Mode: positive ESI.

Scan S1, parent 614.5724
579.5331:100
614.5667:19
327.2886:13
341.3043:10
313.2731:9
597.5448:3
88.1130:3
Ion formula probably C37H76NO5+. Observed at 8.5 min.
Peak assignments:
  313.2731 C19H37O3+
  327.2886 C20H39O3+
  341.3043 C21H41O3+
  579.5331 C37H71O4+ loss of H2O + NH3
  614.5667 C37H76NO5+ (precursor)

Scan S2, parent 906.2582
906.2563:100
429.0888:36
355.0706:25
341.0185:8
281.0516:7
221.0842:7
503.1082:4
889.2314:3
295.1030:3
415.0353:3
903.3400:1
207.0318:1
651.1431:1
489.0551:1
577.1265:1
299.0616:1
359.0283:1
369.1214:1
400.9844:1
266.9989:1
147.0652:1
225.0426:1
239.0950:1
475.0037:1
Not annotated. Observed at 9.4 min.

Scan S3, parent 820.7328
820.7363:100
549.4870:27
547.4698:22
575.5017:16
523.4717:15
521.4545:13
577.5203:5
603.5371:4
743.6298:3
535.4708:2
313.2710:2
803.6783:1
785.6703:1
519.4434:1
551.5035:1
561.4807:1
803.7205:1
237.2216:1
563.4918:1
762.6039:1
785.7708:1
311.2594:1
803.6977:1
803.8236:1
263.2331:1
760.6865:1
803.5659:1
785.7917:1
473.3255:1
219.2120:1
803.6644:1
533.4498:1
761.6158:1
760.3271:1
Likely formula C51H94O6 ([M+NH4]+, ion C51H98NO6+). Observed at 10.2 min.
Peak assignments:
  519.4434 C33H59O4+
  521.4545 C33H61O4+
  523.4717 C33H63O4+
  535.4708 C34H63O4+
  547.4698 C35H63O4+
  549.4870 C35H65O4+
  551.5035 C35H67O4+
  575.5017 C37H67O4+
  577.5203 C37H69O4+
  603.5371 C39H71O4+
  820.7363 C51H98NO6+ (precursor)

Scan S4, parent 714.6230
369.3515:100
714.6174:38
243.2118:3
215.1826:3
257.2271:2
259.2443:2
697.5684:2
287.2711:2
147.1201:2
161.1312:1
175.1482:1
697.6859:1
Composition C49H80NO2+; not identified further. Observed at 10.7 min.
Peak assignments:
  369.3515 C27H45+
  714.6174 C49H80NO2+ (precursor)

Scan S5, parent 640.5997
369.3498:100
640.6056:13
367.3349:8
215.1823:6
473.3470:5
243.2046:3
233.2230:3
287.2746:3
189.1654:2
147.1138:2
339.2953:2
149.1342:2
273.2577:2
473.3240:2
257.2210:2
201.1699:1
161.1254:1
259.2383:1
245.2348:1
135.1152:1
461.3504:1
Level 3: CE 16:1 | C43H74O2 | [M+NH4]+. Observed at 10.8 min.
Peak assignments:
  367.3349 C27H43+
  369.3498 C27H45+
  640.6056 C43H78NO2+ (precursor)

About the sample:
Method: positive mode
Run type: pooled QC
Title: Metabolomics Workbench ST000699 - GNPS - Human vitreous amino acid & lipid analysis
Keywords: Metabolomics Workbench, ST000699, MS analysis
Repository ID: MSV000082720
